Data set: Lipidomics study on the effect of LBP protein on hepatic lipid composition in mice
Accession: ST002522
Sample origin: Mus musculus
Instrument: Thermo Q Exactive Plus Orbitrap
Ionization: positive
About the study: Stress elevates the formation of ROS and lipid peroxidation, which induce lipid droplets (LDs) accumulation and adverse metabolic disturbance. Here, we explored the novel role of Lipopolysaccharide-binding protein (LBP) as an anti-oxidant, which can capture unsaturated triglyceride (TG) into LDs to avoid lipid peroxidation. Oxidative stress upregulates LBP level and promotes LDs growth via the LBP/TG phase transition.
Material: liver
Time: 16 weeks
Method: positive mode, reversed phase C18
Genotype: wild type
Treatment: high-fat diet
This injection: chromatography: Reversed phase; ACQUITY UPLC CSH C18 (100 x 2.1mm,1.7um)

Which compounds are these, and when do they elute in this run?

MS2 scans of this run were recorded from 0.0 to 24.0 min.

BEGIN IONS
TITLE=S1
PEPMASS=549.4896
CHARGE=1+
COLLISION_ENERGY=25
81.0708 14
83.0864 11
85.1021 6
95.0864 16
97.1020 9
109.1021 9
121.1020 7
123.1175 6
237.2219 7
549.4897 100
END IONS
The ion is C35H65O4+. Class: Glycerolipids. Estimated probability 1.00. Retention time: 16.8 min.
Peak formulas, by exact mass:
m/z 81.0708 C6H9+
m/z 83.0864 C6H11+
m/z 85.1021 C6H13+
m/z 95.0864 C7H11+
m/z 97.1020 C7H13+
m/z 109.1021 C8H13+
m/z 121.1020 C9H13+
m/z 123.1175 C9H15+
m/z 549.4897 C35H65O4+ precursor

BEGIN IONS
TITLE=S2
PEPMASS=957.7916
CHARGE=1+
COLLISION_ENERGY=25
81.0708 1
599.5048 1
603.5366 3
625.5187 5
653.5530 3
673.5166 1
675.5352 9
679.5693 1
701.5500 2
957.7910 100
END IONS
C61H106NaO6+; most likely C61H106O6 as [M+Na]+. No structure assigned. Class: Glycerolipids. Estimated probability 0.92. Retention time: 17.0 min.
Peak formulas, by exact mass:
m/z 81.0708 C6H9+
m/z 599.5048 C37H68NaO4+
m/z 603.5366 C37H72NaO4+
m/z 675.5352 C43H72NaO4+
m/z 957.7910 C61H106NaO6+ precursor

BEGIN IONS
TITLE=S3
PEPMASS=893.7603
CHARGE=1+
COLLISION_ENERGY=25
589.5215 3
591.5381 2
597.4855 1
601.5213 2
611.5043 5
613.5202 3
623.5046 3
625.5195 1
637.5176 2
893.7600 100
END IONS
Ion formula probably C56H102NaO6+. Retention time: 17.0 min.
Peak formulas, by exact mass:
m/z 601.5213 C37H70NaO4+
m/z 611.5043 C38H68NaO4+
m/z 613.5202 C38H70NaO4+
m/z 623.5046 C39H68NaO4+
m/z 625.5195 C39H70NaO4+
m/z 893.7600 C56H102NaO6+ precursor

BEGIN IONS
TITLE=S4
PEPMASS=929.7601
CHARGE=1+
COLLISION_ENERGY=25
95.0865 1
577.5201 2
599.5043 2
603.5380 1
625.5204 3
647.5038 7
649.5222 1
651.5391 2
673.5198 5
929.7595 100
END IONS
Ion formula probably C59H102NaO6+. Retention time: 16.7 min.
Peak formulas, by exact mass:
m/z 95.0865 C7H11+
m/z 577.5201 C35H70NaO4+
m/z 599.5043 C37H68NaO4+
m/z 625.5204 C39H70NaO4+
m/z 647.5038 C41H68NaO4+
m/z 673.5198 C43H70NaO4+
m/z 929.7595 C59H102NaO6+ precursor

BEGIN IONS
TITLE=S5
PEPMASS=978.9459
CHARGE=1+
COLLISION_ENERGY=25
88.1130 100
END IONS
The ion is C62H124NO6+. Class: Glycerolipids. Estimated probability 0.96. Retention time: 17.8 min.

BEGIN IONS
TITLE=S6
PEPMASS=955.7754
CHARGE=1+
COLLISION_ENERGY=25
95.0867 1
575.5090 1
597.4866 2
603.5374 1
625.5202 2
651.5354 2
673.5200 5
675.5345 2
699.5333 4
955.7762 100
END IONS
C61H104NaO6+; most likely C61H104O6 as [M+Na]+. No structure assigned. Class: Glycerolipids. Estimated probability 0.94. Retention time: 16.7 min.
Peak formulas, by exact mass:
m/z 95.0867 C7H11+
m/z 575.5090 C37H67O4+
m/z 625.5202 C39H70NaO4+
m/z 651.5354 C41H72NaO4+
m/z 673.5200 C43H70NaO4+
m/z 955.7762 C61H104NaO6+ precursor

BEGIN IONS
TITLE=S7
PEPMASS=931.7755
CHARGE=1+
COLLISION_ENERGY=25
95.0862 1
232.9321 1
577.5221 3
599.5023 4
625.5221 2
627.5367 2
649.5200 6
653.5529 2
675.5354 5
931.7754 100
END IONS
C59H104NaO6+; most likely C59H104O6 as [M+Na]+. No structure assigned. Class: Glycerolipids. Estimated probability 0.91. Retention time: 17.0 min.
Peak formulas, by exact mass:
m/z 95.0862 C7H11+
m/z 627.5367 C39H72NaO4+
m/z 649.5200 C41H70NaO4+
m/z 675.5354 C43H72NaO4+
m/z 931.7754 C59H104NaO6+ precursor

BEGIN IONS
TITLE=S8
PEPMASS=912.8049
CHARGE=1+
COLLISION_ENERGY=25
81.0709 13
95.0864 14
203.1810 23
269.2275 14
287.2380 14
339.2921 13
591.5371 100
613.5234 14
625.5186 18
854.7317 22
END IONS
The ion is C58H106NO6+. Class: Glycerolipids. Estimated probability 0.99. Retention time: 16.9 min.
Peak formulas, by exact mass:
m/z 81.0709 C6H9+
m/z 95.0864 C7H11+
m/z 203.1810 C15H23+
m/z 269.2275 C20H29+
m/z 339.2921 C21H39O3+
m/z 591.5371 C38H71O4+
m/z 613.5234 C40H69O4+
m/z 854.7317 C54H96NO6+

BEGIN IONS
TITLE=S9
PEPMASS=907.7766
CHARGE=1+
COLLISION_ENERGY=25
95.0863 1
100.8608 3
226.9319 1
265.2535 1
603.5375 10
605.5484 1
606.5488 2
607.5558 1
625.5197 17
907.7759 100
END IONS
C57H104NaO6+; most likely C57H104O6 as [M+Na]+. No structure assigned. Class: Glycerolipids. Estimated probability 0.93. Retention time: 17.1 min.
Peak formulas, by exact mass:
m/z 95.0863 C7H11+
m/z 625.5197 C39H70NaO4+
m/z 907.7759 C57H104NaO6+ precursor

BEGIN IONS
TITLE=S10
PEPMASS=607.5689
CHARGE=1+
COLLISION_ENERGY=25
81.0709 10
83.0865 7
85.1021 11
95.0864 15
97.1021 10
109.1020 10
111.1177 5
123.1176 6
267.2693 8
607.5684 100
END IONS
The ion is C39H75O4+. Class: Glycerolipids. Estimated probability 1.00. Retention time: 17.6 min.
Peak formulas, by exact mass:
m/z 81.0709 C6H9+
m/z 83.0865 C6H11+
m/z 85.1021 C6H13+
m/z 95.0864 C7H11+
m/z 97.1021 C7H13+
m/z 109.1020 C8H13+
m/z 111.1177 C8H15+
m/z 123.1176 C9H15+
m/z 607.5684 C39H75O4+ precursor

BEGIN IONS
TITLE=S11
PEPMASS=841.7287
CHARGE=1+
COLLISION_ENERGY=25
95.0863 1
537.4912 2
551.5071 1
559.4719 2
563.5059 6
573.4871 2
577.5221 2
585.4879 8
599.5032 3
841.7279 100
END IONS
C52H98NaO6+; most likely C52H98O6 as [M+Na]+. No structure assigned. Class: Glycerolipids. Estimated probability 0.93. Retention time: 17.0 min.
Peak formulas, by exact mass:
m/z 95.0863 C7H11+
m/z 559.4719 C34H64NaO4+
m/z 585.4879 C36H66NaO4+
m/z 841.7279 C52H98NaO6+ precursor

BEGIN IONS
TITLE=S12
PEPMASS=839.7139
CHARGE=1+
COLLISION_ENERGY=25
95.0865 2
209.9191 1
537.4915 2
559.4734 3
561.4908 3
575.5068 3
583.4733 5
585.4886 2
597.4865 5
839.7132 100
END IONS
C52H96NaO6+; most likely C52H96O6 as [M+Na]+. No structure assigned. Class: Glycerolipids. Estimated probability 0.93. Retention time: 16.6 min.
Peak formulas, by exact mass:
m/z 95.0865 C7H11+
m/z 559.4734 C34H64NaO4+
m/z 583.4733 C36H64NaO4+
m/z 585.4886 C36H66NaO4+
m/z 839.7132 C52H96NaO6+ precursor

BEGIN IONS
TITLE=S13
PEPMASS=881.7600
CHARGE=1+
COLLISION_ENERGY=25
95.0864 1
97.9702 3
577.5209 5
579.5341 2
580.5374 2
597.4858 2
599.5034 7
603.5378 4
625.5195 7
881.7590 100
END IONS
C55H102NaO6+; most likely C55H102O6 as [M+Na]+. No structure assigned. Class: Glycerolipids. Estimated probability 0.93. Retention time: 17.1 min.
Peak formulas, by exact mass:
m/z 95.0864 C7H11+
m/z 577.5209 C35H70NaO4+
m/z 599.5034 C37H68NaO4+
m/z 625.5195 C39H70NaO4+
m/z 881.7590 C55H102NaO6+ precursor

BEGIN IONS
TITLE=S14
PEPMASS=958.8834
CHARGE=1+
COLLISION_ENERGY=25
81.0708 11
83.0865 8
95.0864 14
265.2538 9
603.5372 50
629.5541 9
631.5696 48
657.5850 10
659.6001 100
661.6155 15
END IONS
C61H116NO6+; most likely C61H112O6 as [M+NH4]+. No structure assigned. Class: Glycerolipids. Estimated probability 0.98. Retention time: 17.6 min.
Peak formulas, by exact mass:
m/z 81.0708 C6H9+
m/z 83.0865 C6H11+
m/z 95.0864 C7H11+
m/z 265.2538 C18H33O+
m/z 603.5372 C39H71O4+
m/z 629.5541 C41H73O4+
m/z 631.5696 C41H75O4+
m/z 657.5850 C43H77O4+
m/z 659.6001 C43H79O4+

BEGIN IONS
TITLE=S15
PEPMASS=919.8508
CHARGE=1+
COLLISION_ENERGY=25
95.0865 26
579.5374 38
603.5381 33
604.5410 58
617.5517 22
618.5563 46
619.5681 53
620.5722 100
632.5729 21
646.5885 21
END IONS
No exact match. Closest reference: TG 53:2 ([M+NH4]+ 890.8171), shifted by +29.0265 (+CH3N). 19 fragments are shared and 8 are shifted. Likely C57H107NO6, observed as [M+NH4]+. The link is tentative. Retention time: 17.5 min.
Peak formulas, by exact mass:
m/z 95.0865 C7H11+
m/z 579.5374 C37H71O4+
m/z 603.5381 C39H71O4+
m/z 617.5517 C35H73N2O6+
m/z 619.5681 C35H75N2O6+

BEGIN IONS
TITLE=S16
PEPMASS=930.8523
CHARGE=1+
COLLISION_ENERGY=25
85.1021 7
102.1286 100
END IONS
The ion is C59H112NO6+. Class: Glycerolipids. Estimated probability 0.91. Retention time: 16.5 min.
Peak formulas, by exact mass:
m/z 85.1021 C6H13+

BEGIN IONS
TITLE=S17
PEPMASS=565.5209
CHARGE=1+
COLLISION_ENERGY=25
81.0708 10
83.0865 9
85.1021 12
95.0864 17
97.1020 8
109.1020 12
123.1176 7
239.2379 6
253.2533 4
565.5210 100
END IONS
The ion is C36H69O4+. Class: Glycerolipids. Estimated probability 1.00. Retention time: 17.2 min.
Peak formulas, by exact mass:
m/z 81.0708 C6H9+
m/z 83.0865 C6H11+
m/z 85.1021 C6H13+
m/z 95.0864 C7H11+
m/z 97.1020 C7H13+
m/z 109.1020 C8H13+
m/z 123.1176 C9H15+
m/z 239.2379 C16H31O+
m/z 565.5210 C36H69O4+ precursor

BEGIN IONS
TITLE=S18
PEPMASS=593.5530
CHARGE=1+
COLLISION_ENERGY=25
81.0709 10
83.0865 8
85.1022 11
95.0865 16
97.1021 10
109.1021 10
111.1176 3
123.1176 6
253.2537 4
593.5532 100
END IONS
The ion is C38H73O4+. Class: Glycerolipids. Estimated probability 1.00. Retention time: 17.5 min.
Peak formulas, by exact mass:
m/z 81.0709 C6H9+
m/z 83.0865 C6H11+
m/z 85.1022 C6H13+
m/z 95.0865 C7H11+
m/z 97.1021 C7H13+
m/z 109.1021 C8H13+
m/z 111.1176 C8H15+
m/z 123.1176 C9H15+
m/z 253.2537 C17H33O+
m/z 593.5532 C38H73O4+ precursor

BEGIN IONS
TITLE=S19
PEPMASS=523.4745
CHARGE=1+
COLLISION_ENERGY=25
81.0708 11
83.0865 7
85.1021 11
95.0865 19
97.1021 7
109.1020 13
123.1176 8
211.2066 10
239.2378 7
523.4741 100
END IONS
Ion formula probably C33H63O4+. Estimated probability 0.66. Retention time: 16.8 min.
Peak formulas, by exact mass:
m/z 81.0708 C6H9+
m/z 83.0865 C6H11+
m/z 85.1021 C6H13+
m/z 95.0865 C7H11+
m/z 97.1021 C7H13+
m/z 109.1020 C8H13+
m/z 123.1176 C9H15+
m/z 211.2066 C14H27O+
m/z 523.4741 C33H63O4+ precursor

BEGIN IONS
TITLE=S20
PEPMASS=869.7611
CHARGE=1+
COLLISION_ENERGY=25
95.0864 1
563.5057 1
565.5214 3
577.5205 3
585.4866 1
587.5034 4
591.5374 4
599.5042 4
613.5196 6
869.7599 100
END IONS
C54H102NaO6+; most likely C54H102O6 as [M+Na]+. No structure assigned. Class: Glycerolipids. Estimated probability 0.98. Retention time: 17.2 min.
Peak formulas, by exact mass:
m/z 95.0864 C7H11+
m/z 577.5205 C35H70NaO4+
m/z 587.5034 C36H68NaO4+
m/z 599.5042 C37H68NaO4+
m/z 613.5196 C38H70NaO4+
m/z 869.7599 C54H102NaO6+ precursor

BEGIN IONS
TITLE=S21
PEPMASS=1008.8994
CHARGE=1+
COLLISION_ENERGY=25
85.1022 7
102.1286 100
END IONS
The ion is C65H118NO6+. Class: Glycerolipids. Estimated probability 0.95. Retention time: 16.7 min.
Peak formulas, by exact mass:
m/z 85.1022 C6H13+

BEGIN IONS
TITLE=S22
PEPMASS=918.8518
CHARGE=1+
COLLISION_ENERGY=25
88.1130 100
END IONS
The ion is C58H112NO6+. Class: Glycerolipids. Estimated probability 0.91. Retention time: 16.8 min.

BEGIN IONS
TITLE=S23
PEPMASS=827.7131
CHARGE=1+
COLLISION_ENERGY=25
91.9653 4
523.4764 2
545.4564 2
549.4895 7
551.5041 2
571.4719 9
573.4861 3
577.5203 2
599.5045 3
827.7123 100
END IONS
C51H96NaO6+; most likely C51H96O6 as [M+Na]+. No structure assigned. Class: Glycerolipids. Estimated probability 0.95. Retention time: 16.8 min.
Peak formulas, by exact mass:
m/z 523.4764 C33H63O4+
m/z 545.4564 C33H62NaO4+
m/z 549.4895 C33H66NaO4+
m/z 551.5041 C33H68NaO4+
m/z 571.4719 C35H64NaO4+
m/z 577.5203 C35H70NaO4+
m/z 599.5045 C37H68NaO4+
m/z 827.7123 C51H96NaO6+ precursor

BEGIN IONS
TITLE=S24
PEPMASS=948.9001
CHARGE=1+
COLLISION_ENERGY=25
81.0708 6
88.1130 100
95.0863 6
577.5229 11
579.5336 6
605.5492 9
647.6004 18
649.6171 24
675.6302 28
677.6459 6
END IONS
The ion is C60H118NO6+. Class: Glycerolipids. Estimated probability 0.99. Retention time: 17.9 min.
Peak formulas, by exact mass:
m/z 81.0708 C6H9+
m/z 95.0863 C7H11+
m/z 577.5229 C37H69O4+
m/z 647.6004 C42H79O4+
m/z 649.6171 C42H81O4+

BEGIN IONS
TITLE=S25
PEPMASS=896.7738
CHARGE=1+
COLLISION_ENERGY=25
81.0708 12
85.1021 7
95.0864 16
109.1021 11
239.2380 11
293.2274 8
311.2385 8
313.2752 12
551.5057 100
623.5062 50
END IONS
Level 3: TG 54:6 | C57H98O6 | [M+NH4]+. Retention time: 16.6 min.
Peak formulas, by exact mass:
m/z 81.0708 C6H9+
m/z 85.1021 C6H13+
m/z 95.0864 C7H11+
m/z 109.1021 C8H13+
m/z 239.2380 C16H31O+
m/z 311.2385 C22H31O+
m/z 313.2752 C19H37O3+
m/z 551.5057 C35H67O4+
m/z 623.5062 C41H67O4+

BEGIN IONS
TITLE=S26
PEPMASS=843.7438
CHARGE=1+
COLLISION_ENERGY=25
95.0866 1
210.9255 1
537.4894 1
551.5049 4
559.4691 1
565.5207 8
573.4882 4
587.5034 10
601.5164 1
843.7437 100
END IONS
C52H100NaO6+; most likely C52H100O6 as [M+Na]+. No structure assigned. Class: Glycerolipids. Estimated probability 0.98. Retention time: 17.2 min.
Peak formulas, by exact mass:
m/z 95.0866 C7H11+
m/z 537.4894 C32H66NaO4+
m/z 551.5049 C33H68NaO4+
m/z 565.5207 C34H70NaO4+
m/z 573.4882 C35H66NaO4+
m/z 587.5034 C36H68NaO4+
m/z 843.7437 C52H100NaO6+ precursor

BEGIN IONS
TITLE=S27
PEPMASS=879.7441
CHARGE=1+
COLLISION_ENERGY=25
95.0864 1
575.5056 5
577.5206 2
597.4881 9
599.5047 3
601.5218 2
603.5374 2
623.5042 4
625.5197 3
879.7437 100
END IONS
C55H100NaO6+; most likely C55H100O6 as [M+Na]+. No structure assigned. Class: Glycerolipids. Estimated probability 0.97. Retention time: 16.8 min.
Peak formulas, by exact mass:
m/z 95.0864 C7H11+
m/z 575.5056 C35H68NaO4+
m/z 577.5206 C35H70NaO4+
m/z 597.4881 C37H66NaO4+
m/z 599.5047 C37H68NaO4+
m/z 623.5042 C39H68NaO4+
m/z 625.5197 C39H70NaO4+
m/z 879.7437 C55H100NaO6+ precursor

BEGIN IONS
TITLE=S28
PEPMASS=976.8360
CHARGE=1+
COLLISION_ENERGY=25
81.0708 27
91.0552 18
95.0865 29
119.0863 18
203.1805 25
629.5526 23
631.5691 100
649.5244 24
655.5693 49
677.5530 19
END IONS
Ion formula probably C63H110NO6+. Retention time: 16.9 min.
Peak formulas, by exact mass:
m/z 81.0708 C6H9+
m/z 91.0552 C7H7+
m/z 95.0865 C7H11+
m/z 119.0863 C9H11+
m/z 203.1805 C15H23+
m/z 631.5691 C41H75O4+
m/z 649.5244 C43H69O4+
m/z 655.5693 C43H75O4+
m/z 677.5530 C45H73O4+

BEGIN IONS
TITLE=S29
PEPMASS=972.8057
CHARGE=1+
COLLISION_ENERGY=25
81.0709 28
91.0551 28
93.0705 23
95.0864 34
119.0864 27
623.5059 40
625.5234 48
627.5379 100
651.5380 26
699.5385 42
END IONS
C63H106NO6+; most likely C63H102O6 as [M+NH4]+. No structure assigned. Class: Glycerolipids. Estimated probability 1.00. Retention time: 16.4 min.
Peak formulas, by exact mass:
m/z 81.0709 C6H9+
m/z 91.0551 C7H7+
m/z 93.0705 C7H9+
m/z 95.0864 C7H11+
m/z 119.0864 C9H11+
m/z 623.5059 C41H67O4+
m/z 625.5234 C41H69O4+
m/z 627.5379 C41H71O4+
m/z 651.5380 C43H71O4+
m/z 699.5385 C47H71O4+

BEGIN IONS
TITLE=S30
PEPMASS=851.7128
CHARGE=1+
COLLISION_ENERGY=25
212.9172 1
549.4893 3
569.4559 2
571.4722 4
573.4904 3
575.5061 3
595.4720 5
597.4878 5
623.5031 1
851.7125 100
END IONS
C53H96NaO6+; most likely C53H96O6 as [M+Na]+. No structure assigned. Class: Glycerolipids. Estimated probability 0.93. Retention time: 16.5 min.
Peak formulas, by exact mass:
m/z 549.4893 C33H66NaO4+
m/z 571.4722 C35H64NaO4+
m/z 595.4720 C37H64NaO4+
m/z 597.4878 C37H66NaO4+
m/z 851.7125 C53H96NaO6+ precursor
